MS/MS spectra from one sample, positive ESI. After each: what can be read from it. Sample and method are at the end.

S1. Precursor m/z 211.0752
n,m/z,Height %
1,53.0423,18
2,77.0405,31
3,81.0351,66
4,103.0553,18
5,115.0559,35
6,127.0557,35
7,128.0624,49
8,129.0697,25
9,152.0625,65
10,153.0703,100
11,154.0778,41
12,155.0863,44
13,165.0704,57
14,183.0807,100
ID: Ion formula C14H11O2+; adduct and structure open. (p = 1.00). Observed at 17.1 min.
Peaks: 103.0553 = C8H7+; 127.0557 = C10H7+; 128.0624 = C10H8+•; 129.0697 = C10H9+; 152.0625 = C12H8+•; 153.0703 = C12H9+; 154.0778 = C12H10+•; 155.0863 = C12H11+; 165.0704 = C13H9+; 183.0807 = C13H11O+

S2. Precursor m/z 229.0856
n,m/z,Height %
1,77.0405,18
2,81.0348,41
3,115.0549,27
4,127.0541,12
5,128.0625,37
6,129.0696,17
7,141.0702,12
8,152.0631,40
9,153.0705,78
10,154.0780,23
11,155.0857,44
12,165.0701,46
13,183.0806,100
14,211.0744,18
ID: Level 3: related to the [M+H]+ ion of O-desmethyl-naproxen, CC(C(=O)O)c1ccc2cc(O)ccc2c1, with +C (+12.0000 Da). Ion C14H13O3+, neutral C14H12O3. The link is tentative. Observed at 17.1 min.
Peaks: 115.0549 = C9H7+; 127.0541 = C10H7+; 128.0625 = C10H8+•; 129.0696 = C10H9+; 141.0702 = C11H9+; 152.0631 = C12H8+•; 153.0705 = C12H9+; 154.0780 = C12H10+•; 155.0857 = C12H11+; 165.0701 = C13H9+; 183.0806 = C13H11O+

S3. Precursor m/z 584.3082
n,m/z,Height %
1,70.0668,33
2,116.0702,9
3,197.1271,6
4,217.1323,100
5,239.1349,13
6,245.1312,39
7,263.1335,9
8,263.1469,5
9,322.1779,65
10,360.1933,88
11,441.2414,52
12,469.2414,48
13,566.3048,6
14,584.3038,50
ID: Ion C30H42N5O7+, likely [M+H]+ of C30H41N5O7; structure open. Likely class: Polypeptides. (p = 0.93). Observed at 17.2 min.
Structure candidates for C30H41N5O7 [M+H]+, most likely first: CCC(C)C(NC(=O)C1CCC(=O)N1)C(=O)N1CCCC1C(=O)NC(Cc1ccccc1)C(=O)N1CCCC1C(=O)O (in silico), p=0.12; other, p=0.88
Peaks: 116.0702 = C5H10NO2+; 239.1349 = C7H19N4O5+; 322.1779 = C16H24N3O4+; 360.1933 = C19H26N3O4+; 441.2414 = C25H33N2O5+; 584.3038 = precursor

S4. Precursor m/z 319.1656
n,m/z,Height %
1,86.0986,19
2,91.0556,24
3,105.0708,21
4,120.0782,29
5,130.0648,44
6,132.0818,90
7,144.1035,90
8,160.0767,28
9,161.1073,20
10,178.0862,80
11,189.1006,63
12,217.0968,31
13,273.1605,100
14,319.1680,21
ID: Ion C17H23N2O4+, likely [M+H]+ of C17H22N2O4; structure open. Likely class: Carboxylic acids and derivatives. (p = 0.98). Observed at 17.3 min.
Peaks: 91.0556 = C7H7+; 105.0708 = C8H9+; 130.0648 = C9H8N+; 132.0818 = C9H10N+; 144.1035 = C7H14NO2+; 160.0767 = C10H10NO+; 161.1073 = C10H13N2+; 178.0862 = C10H12NO2+; 217.0968 = C12H13N2O2+; 273.1605 = C16H21N2O2+; 319.1680 = precursor

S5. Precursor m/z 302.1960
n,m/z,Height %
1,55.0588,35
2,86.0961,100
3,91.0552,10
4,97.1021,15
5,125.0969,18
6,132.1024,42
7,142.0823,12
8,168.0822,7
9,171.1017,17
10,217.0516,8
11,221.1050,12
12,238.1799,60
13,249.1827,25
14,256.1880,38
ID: Ion C15H28NO5+, likely [M+H]+ of C15H27NO5; structure open. Likely class: Carboxylic acids and derivatives. (p = 0.96). Observed at 17.5 min.
Structure candidates for C15H27NO5 [M+H]+, most likely first: 9-[[(1S)-1-carboxy-3-methylbutyl]amino]-9-oxononanoic acid, CC(C)CC(NC(=O)CCCCCCCC(=O)O)C(=O)O (in silico), p=0.15; CCC(C)C(NC(=O)CCCCCCCC(=O)O)C(=O)O (in silico), p=0.06; other, p=0.79
Peaks: 86.0961 = C5H12N+; 91.0552 = C7H7+; 97.1021 = C7H13+; 125.0969 = C8H13O+; 132.1024 = C6H14NO2+; 171.1017 = C9H15O3+; 238.1799 = C14H24NO2+

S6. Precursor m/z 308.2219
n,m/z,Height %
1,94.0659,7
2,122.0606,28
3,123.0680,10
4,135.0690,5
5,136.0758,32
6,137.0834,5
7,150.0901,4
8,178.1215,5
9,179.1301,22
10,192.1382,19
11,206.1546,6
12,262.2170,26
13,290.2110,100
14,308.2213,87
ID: Ion C18H30NO3+, likely [M+H]+ of C18H29NO3; structure open. Likely class: Pyridines and derivatives. (p = 1.00). Observed at 17.5 min.
Peaks: 94.0659 = C6H8N+; 122.0606 = C7H8NO+; 123.0680 = C7H9NO+•; 136.0758 = C8H10NO+; 179.1301 = C11H17NO+•; 192.1382 = C12H18NO+; 206.1546 = C13H20NO+; 262.2170 = C17H28NO+; 290.2110 = C18H28NO2+; 308.2213 = precursor

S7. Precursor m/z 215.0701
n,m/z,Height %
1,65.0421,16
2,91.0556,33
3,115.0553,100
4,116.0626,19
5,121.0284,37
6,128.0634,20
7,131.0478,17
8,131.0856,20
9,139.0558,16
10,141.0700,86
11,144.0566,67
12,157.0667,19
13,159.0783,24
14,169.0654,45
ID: Ion C13H11O3+, likely [M+H]+ of C13H10O3; structure open. (p = 0.98). Observed at 17.6 min.
Peaks: 91.0556 = C7H7+; 115.0553 = C9H7+; 116.0626 = C9H8+•; 121.0284 = C7H5O2+; 128.0634 = C10H8+•; 131.0856 = C10H11+; 139.0558 = C11H7+; 141.0700 = C11H9+; 144.0566 = C10H8O+•; 169.0654 = C12H9O+

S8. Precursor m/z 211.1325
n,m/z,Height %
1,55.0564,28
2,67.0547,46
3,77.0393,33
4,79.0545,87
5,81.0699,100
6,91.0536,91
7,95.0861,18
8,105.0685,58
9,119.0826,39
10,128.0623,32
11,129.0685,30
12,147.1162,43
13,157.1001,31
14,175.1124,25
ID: Ion formula C12H19O3+; adduct and structure open. (p = 1.00). Observed at 17.7 min.
Peaks: 67.0547 = C5H7+; 77.0393 = C6H5+; 79.0545 = C6H7+; 81.0699 = C6H9+; 91.0536 = C7H7+; 95.0861 = C7H11+; 128.0623 = C10H8+•; 147.1162 = C11H15+; 175.1124 = C12H15O+

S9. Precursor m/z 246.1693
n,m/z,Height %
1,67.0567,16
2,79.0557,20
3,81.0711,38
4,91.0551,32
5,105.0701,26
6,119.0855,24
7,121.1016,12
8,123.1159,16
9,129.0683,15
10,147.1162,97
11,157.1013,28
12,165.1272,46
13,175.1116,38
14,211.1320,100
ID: Ion formula C12H24NO4+; adduct and structure open. (p = 1.00). Observed at 17.7 min.
Peaks: 81.0711 = C6H9+; 91.0551 = C7H7+; 105.0701 = C8H9+; 119.0855 = C9H11+; 121.1016 = C9H13+; 147.1162 = C11H15+; 157.1013 = C12H13+; 165.1272 = C11H17O+; 175.1116 = C12H15O+; 211.1320 = C12H19O3+

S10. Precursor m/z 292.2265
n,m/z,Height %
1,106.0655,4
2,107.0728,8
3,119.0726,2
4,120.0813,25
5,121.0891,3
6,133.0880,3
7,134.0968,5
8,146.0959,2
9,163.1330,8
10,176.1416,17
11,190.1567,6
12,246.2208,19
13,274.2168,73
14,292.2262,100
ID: Ion C18H30NO2+, likely [M+H]+ of C18H29NO2; structure open. (p = 0.96). Observed at 17.7 min.
Peaks: 106.0655 = C7H8N+; 107.0728 = C7H9N+•; 120.0813 = C8H10N+; 134.0968 = C9H12N+; 246.2208 = C17H28N+; 274.2168 = C18H28NO+; 292.2262 = precursor

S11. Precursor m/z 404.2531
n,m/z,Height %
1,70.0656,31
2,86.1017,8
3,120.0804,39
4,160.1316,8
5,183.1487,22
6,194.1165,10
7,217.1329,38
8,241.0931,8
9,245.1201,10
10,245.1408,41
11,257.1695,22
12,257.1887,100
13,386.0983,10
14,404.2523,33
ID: Ion C22H34N3O4+, likely [M+H]+ of C22H33N3O4; structure open. Likely class: Polypeptides. (p = 0.92). Observed at 17.8 min.
Peaks: 70.0656 = C4H8N+; 120.0804 = C8H10N+; 183.1487 = C10H19N2O+; 217.1329 = C13H17N2O+; 245.1408 = C15H19NO2+•; 257.1887 = C16H23N3+•; 404.2523 = precursor

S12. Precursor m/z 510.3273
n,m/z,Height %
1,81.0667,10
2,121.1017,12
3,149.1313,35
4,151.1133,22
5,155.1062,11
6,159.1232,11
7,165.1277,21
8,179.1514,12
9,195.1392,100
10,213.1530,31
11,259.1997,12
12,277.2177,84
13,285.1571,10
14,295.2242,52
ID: Ion formula C24H48NO10+; adduct and structure open. Likely class: Fatty Acyls. (p = 1.00). Observed at 17.9 min.
Peaks: 121.1017 = C9H13+; 151.1133 = C10H15O+; 155.1062 = C9H15O2+; 165.1277 = C11H17O+; 195.1392 = C12H19O2+; 213.1530 = C15H19N+•; 277.2177 = C18H29O2+; 285.1571 = C11H25O8+

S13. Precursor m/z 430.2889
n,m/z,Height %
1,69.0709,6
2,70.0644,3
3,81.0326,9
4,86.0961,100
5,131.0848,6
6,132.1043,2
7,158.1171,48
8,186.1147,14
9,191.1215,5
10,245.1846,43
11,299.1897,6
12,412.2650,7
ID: Ion C21H40N3O6+, likely [M+H]+ of C21H39N3O6; structure open. (p = 0.95). Observed at 17.9 min.
Peaks: 69.0709 = C5H9+; 86.0961 = C5H12N+; 131.0848 = C10H11+; 158.1171 = C8H16NO2+; 186.1147 = C12H14N2+•

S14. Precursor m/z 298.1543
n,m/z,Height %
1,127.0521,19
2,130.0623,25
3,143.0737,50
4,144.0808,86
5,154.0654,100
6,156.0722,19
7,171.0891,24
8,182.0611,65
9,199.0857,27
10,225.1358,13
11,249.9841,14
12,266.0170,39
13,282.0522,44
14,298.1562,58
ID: Ion C17H20N3O2+, likely [M+H]+ of C17H19N3O2; structure open. Likely class: Indoles and derivatives. (p = 0.92). Observed at 17.9 min.
Structure candidates for C17H19N3O2 [M+H]+, most likely first: CCCN1CC(=O)N2Cc3[nH]c4ccccc4c3CC2C1=O, p=0.16; CC(C)C1NC(=O)C2Cc3c([nH]c4ccccc34)CN2C1=O, p=0.07; other, p=0.77
Peaks: 130.0623 = C4H8N3O2+; 143.0737 = C10H9N+•; 144.0808 = C10H10N+; 154.0654 = C11H8N+; 182.0611 = C12H8NO+; 298.1562 = precursor

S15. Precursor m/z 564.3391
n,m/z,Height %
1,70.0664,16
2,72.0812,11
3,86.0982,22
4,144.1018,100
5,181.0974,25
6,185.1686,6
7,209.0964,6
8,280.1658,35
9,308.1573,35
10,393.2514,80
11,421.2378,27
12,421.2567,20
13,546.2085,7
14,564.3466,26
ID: Ion C28H46N5O7+, likely [M+H]+ of C28H45N5O7; structure open. Likely class: Polypeptides. (p = 0.91). Observed at 17.9 min.
Peaks: 70.0664 = C4H8N+; 72.0812 = C4H10N+; 144.1018 = C7H14NO2+; 181.0974 = C9H13N2O2+; 209.0964 = C15H13O+; 280.1658 = C14H22N3O3+; 308.1573 = C10H22N5O6+; 393.2514 = C20H33N4O4+; 421.2567 = C24H37O6+; 564.3466 = precursor

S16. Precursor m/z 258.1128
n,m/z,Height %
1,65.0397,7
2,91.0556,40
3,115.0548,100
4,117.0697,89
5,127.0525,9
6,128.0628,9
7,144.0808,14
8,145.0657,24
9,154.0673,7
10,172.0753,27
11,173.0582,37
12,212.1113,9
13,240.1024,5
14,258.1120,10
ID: Ion formula C15H16NO3+; adduct and structure open. (p = 0.96). Observed at 18.0 min.
Peaks: 65.0397 = C5H5+; 91.0556 = C7H7+; 115.0548 = C9H7+; 117.0697 = C9H9+; 144.0808 = C10H10N+; 145.0657 = C10H9O+; 172.0753 = C11H10NO+; 240.1024 = C15H14NO2+; 258.1120 = precursor

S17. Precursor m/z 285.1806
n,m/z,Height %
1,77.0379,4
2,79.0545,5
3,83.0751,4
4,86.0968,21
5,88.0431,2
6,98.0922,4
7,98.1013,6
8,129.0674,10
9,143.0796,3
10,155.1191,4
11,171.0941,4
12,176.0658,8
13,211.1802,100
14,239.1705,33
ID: Ion C14H25N2O4+, likely [M+H]+ of C14H24N2O4; structure open. Likely class: Carboxylic acids and derivatives. (p = 0.95). Observed at 18.0 min.
Peaks: 79.0545 = C6H7+; 86.0968 = C5H12N+; 129.0674 = C5H9N2O2+; 211.1802 = C12H23N2O+

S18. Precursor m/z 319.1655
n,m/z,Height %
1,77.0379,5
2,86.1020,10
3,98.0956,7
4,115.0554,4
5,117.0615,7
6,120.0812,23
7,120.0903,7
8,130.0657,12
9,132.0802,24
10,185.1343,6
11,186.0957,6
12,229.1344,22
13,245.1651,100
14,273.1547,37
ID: Ion C17H23N2O4+, likely [M+H]+ of C17H22N2O4; structure open. Likely class: Carboxylic acids and derivatives. (p = 0.95). Observed at 18.1 min.
Peaks: 77.0379 = C6H5+; 98.0956 = C6H12N+; 115.0554 = C9H7+; 120.0812 = C8H10N+; 130.0657 = C9H8N+; 132.0802 = C9H10N+; 185.1343 = C14H17+; 229.1344 = C14H17N2O+; 245.1651 = C15H21N2O+

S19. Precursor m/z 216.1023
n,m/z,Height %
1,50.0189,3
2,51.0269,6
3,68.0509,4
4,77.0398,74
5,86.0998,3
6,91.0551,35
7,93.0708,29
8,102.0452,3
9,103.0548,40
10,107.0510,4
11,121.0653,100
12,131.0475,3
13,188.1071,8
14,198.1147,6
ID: Ion formula C13H14NO2+; adduct and structure open. (p = 1.00). Observed at 18.1 min.
Peaks: 77.0398 = C6H5+; 91.0551 = C7H7+; 93.0708 = C7H9+; 103.0548 = C8H7+; 121.0653 = C8H9O+; 188.1071 = C12H14NO+

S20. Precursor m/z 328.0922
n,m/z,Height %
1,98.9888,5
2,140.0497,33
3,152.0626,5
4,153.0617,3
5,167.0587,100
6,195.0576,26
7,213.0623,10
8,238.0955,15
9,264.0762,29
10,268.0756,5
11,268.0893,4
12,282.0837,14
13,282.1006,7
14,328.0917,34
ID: Ion C16H14N3O5+, likely [M+H]+ of C16H13N3O5; structure open. (p = 0.97). Observed at 18.3 min.
Structure candidates for C16H13N3O5 [M+H]+, most likely first: O=C(O)CC(NC(=O)c1nccc2c1[nH]c1ccccc12)C(=O)O (in silico), p=0.11; O=C(O)CC(NC(=O)c1cc2c(cn1)[nH]c1ccccc12)C(=O)O (in silico), p=0.04; other, p=0.85
Peaks: 140.0497 = C10H6N+; 167.0587 = C8H9NO3+•; 264.0762 = C15H10N3O2+; 328.0917 = precursor

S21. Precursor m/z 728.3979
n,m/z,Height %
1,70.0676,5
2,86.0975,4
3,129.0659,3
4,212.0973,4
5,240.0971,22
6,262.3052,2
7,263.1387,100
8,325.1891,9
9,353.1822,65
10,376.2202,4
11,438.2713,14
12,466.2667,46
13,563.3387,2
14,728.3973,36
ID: Ion C36H54N7O9+, likely [M+H]+ of C36H53N7O9; structure open. Likely class: Polypeptides. (p = 0.97). Observed at 18.4 min.
Structure candidates for C36H53N7O9 [M+H]+, most likely first: CCC(C)C(NC(=O)C(CCC(N)=O)NC(=O)C1CCC(=O)N1)C(=O)NC(C(=O)N1CCCC1C(=O)NC(Cc1ccccc1)C(=O)O)C(C)CC (in silico), p=0.10; other, p=0.90
Peaks: 263.1387 = C14H19N2O3+; 325.1891 = C15H25N4O4+; 376.2202 = C15H30N5O6+; 728.3973 = precursor

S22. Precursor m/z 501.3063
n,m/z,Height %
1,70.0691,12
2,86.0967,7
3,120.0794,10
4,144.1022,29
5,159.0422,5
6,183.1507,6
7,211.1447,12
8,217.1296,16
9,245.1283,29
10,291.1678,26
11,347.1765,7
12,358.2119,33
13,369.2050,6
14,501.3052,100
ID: Ion C27H41N4O5+, likely [M+H]+ of C27H40N4O5; structure open. (p = 0.92). Observed at 18.5 min.
Peaks: 86.0967 = C5H12N+; 144.1022 = C7H14NO2+; 159.0422 = C8H5N3O+•; 183.1507 = C10H19N2O+; 211.1447 = C11H19N2O2+; 217.1296 = C8H17N4O3+; 245.1283 = C14H17N2O2+; 291.1678 = C11H23N4O5+; 358.2119 = C20H28N3O3+; 369.2050 = C23H29O4+; 501.3052 = precursor

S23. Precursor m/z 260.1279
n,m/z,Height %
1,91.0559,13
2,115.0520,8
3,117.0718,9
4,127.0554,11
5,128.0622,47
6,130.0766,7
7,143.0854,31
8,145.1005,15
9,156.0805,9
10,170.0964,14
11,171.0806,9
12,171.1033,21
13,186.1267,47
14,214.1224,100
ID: Ion C15H18NO3+, likely [M+H]+ of C15H17NO3; structure open. (p = 0.96). Observed at 18.5 min.
Peaks: 127.0554 = C10H7+; 128.0622 = C10H8+•; 143.0854 = C11H11+; 145.1005 = C11H13+; 156.0805 = C11H10N+; 170.0964 = C12H12N+; 171.0806 = C12H11O+; 214.1224 = C14H16NO+

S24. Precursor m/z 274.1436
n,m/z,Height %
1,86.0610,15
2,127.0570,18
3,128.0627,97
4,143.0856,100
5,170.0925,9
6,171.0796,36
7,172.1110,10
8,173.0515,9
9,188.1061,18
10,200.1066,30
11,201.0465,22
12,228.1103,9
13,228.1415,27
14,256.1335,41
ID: Ion C16H20NO3+, likely [M+H]+ of C16H19NO3; structure open. (p = 0.94). Observed at 18.5 min.
Peaks: 86.0610 = C4H8NO+; 128.0627 = C10H8+•; 143.0856 = C11H11+; 200.1066 = C13H14NO+; 256.1335 = C16H18NO2+

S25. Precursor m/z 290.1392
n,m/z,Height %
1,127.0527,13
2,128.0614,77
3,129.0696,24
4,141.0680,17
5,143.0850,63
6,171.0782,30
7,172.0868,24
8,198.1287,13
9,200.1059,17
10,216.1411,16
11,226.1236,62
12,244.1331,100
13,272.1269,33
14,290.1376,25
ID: Ion C16H20NO4+, likely [M+H]+ of C16H19NO4; structure open. (p = 0.95). Observed at 18.6 min.
Peaks: 128.0614 = C10H8+•; 129.0696 = C10H9+; 143.0850 = C11H11+; 198.1287 = C14H16N+; 226.1236 = C15H16NO+; 244.1331 = C15H18NO2+; 272.1269 = C16H18NO3+; 290.1376 = precursor

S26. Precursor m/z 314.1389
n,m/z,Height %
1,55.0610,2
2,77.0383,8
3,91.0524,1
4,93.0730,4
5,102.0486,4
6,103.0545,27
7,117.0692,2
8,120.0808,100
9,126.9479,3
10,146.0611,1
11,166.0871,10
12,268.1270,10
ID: Ion C18H20NO4+, likely [M+H]+ of C18H19NO4; structure open. Likely class: Carboxylic acids and derivatives. (p = 0.94). Observed at 18.6 min.
Structure candidates for C18H19NO4 [M+H]+, most likely first: O=C(NC(Cc1ccccc1)C(=O)O)C(O)Cc1ccccc1 (in silico), p=0.13; O=C(CCc1ccc(O)cc1)NC(Cc1ccccc1)C(=O)O, p=0.06; 2-[[2-(4-methoxyphenyl)acetyl]amino]-3-phenylpropanoic acid, COc1ccc(CC(=O)NC(Cc2ccccc2)C(=O)O)cc1, p=0.04; other, p=0.77
Peaks: 77.0383 = C6H5+; 103.0545 = C8H7+; 120.0808 = C8H10N+; 166.0871 = C9H12NO2+

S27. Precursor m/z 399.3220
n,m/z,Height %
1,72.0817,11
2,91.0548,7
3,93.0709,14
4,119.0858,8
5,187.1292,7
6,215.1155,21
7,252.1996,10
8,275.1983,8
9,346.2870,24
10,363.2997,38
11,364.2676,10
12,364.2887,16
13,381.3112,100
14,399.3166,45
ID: Ion formula probably C22H43N2O4+. (p = 0.79). Observed at 18.6 min.
Peaks: 72.0817 = C4H10N+; 91.0548 = C7H7+; 93.0709 = C7H9+; 119.0858 = C9H11+; 275.1983 = C13H27N2O4+; 363.2997 = C22H39N2O2+; 381.3112 = C22H41N2O3+

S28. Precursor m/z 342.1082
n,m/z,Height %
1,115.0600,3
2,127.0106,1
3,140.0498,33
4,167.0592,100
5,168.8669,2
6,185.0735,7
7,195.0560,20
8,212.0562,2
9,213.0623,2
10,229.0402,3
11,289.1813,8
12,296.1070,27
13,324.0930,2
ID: Ion C17H16N3O5+, likely [M+H]+ of C17H15N3O5; structure open. Likely class: Carboxylic acids and derivatives. (p = 0.99). Observed at 18.6 min.
Structure candidates for C17H15N3O5 [M+H]+, most likely first: O=C(O)CCC(NC(=O)c1nccc2c1[nH]c1ccccc12)C(=O)O (in silico), p=0.10; O=C(O)CCC(NC(=O)c1cc2c(cn1)[nH]c1ccccc12)C(=O)O (in silico), p=0.09; other, p=0.81
Peaks: 140.0498 = C10H6N+; 167.0592 = C8H9NO3+•; 195.0560 = C12H7N2O+

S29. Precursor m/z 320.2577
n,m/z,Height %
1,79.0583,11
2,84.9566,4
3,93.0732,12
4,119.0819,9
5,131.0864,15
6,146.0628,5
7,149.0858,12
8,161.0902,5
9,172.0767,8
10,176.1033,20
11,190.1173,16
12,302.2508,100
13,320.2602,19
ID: Ion formula C20H34NO2+; adduct and structure open. (p = 0.93). Observed at 18.8 min.
Peaks: 131.0864 = C10H11+; 302.2508 = C20H32NO+; 320.2602 = precursor

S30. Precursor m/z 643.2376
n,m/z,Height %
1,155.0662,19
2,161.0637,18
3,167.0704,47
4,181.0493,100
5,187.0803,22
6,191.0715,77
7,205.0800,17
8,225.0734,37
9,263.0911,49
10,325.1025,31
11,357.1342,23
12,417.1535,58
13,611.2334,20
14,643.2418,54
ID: Ion C33H39O13+, likely [M+H]+ of C33H38O13; structure open. Likely class: Furanoid lignans. (p = 0.89). Observed at 18.8 min.
Structure candidates for C33H38O13 [M+H]+, most likely first: HDPP-syringaresinol, COc1cc(C(=O)C(CO)Oc2c(OC)cc(C3OCC4C(c5cc(OC)c(O)c(OC)c5)OCC34)cc2OC)cc(OC)c1O (in silico), p=0.11; other, p=0.89
Peaks: 167.0704 = C9H11O3+; 181.0493 = C9H9O4+; 191.0715 = C11H11O3+; 263.0911 = C14H15O5+; 357.1342 = C20H21O6+; 417.1535 = C22H25O8+; 643.2418 = precursor

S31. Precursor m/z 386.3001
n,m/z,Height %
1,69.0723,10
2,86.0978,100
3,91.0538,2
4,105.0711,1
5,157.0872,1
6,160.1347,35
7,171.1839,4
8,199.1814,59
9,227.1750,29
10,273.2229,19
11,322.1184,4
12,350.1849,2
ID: Ion C20H40N3O4+, likely [M+H]+ of C20H39N3O4; structure open. Likely class: Polypeptides. (p = 0.98). Observed at 18.8 min.
Peaks: 86.0978 = C5H12N+; 160.1347 = C8H18NO2+; 199.1814 = C11H23N2O+; 227.1750 = C12H23N2O2+; 273.2229 = C19H29O+

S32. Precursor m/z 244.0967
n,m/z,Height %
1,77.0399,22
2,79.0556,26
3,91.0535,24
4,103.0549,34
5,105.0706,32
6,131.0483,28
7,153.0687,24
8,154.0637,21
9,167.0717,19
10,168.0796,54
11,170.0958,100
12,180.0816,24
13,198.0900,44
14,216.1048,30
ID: Ion C14H14NO3+, likely [M+H]+ of C14H13NO3; structure open. (p = 1.00). Observed at 19.2 min.
Structure candidates for C14H13NO3 [M+H]+, most likely first: 2-(2-formylpyrrol-1-yl)-3-phenylpropanoic acid, O=Cc1cccn1C(Cc1ccccc1)C(=O)O, p=0.49; other, p=0.51
Peaks: 77.0399 = C6H5+; 79.0556 = C6H7+; 91.0535 = C7H7+; 103.0549 = C8H7+; 105.0706 = C8H9+; 154.0637 = C8H10O3+•; 167.0717 = C9H11O3+; 170.0958 = C12H12N+; 180.0816 = C13H10N+

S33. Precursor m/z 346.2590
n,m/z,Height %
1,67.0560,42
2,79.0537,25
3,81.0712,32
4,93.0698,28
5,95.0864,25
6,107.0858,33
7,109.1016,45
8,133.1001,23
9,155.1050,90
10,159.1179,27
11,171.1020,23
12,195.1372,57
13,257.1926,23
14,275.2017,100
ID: Ion C18H36NO5+, likely [M+NH4]+ of C18H32O5; structure open. Likely class: Fatty Acyls. (p = 0.94). Observed at 19.4 min.
Peaks: 79.0537 = C6H7+; 81.0712 = C6H9+; 93.0698 = C7H9+; 95.0864 = C7H11+; 107.0858 = C8H11+; 109.1016 = C8H13+; 159.1179 = C12H15+; 171.1020 = C9H15O3+; 257.1926 = C18H25O+; 275.2017 = C18H27O2+

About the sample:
Source given for the study: vinegar
Mass spectrometer: Agilent 5977B,  TripleTOF5600
Material: commercial vinegar
Title: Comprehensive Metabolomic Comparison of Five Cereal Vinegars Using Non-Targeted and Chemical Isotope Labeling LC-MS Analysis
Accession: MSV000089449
